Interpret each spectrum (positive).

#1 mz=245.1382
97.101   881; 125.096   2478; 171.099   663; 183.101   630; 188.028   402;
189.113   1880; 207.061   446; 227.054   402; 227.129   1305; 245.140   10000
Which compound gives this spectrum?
Composition C12H21O5+; not identified further. (p = 0.94). It comes off at 174 s.

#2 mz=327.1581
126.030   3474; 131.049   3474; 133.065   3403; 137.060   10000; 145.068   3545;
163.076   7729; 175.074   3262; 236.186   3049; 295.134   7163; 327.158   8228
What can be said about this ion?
Composition C20H23O4+; not identified further. (p = 0.99). It comes off at 179 s.
Possible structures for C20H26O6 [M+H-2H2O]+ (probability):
- Secoisolariciresinol, COc1cc(CC(CO)C(CO)Cc2ccc(O)c(OC)c2)ccc1O: 0.25
- other: 0.75

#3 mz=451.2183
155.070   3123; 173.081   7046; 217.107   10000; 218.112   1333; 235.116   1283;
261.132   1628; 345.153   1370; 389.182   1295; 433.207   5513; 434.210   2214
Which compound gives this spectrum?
C20H35O11+; most likely C20H34O11 as [M+H]+. No structure assigned. Class: Carboxylic acids and derivatives. (p = 0.96). It comes off at 207 s.
Possible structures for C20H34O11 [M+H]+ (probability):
- O=C(O)CCCCC(=O)OCCOCCOC(=O)CCCCC(=O)OCCOCCO (in silico): 0.08
- O=C(CCCCC(=O)OCCOCCOC(=O)CCCCC(=O)OCCO)OCCO (in silico): 0.06
- other: 0.86

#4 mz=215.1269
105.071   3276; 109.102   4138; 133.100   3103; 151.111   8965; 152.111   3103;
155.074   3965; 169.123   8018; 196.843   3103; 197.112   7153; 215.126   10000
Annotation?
Composition C11H19O4+; not identified further. (p = 0.95). It comes off at 226 s.

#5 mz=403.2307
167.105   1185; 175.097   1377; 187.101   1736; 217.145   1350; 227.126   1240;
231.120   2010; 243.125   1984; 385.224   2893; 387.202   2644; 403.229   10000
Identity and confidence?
Level 4: C22H29F2N4O+. It comes off at 233 s.

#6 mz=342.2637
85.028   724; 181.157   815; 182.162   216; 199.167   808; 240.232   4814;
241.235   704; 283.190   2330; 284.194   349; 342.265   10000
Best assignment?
Composition C19H36NO4+; not identified further. Class: Fatty Acyls. (p = 1.00). It comes off at 283 s.

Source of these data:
Organism or sample type: Homo sapiens
Acquired on: maXis
Study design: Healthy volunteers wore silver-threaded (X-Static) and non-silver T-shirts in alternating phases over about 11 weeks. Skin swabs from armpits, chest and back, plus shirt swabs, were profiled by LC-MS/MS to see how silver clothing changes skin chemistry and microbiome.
Time: Week 8
Clinical group: healthy
Method: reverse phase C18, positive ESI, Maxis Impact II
Material: skin swab, armpit
Study: Lululemon clothes study
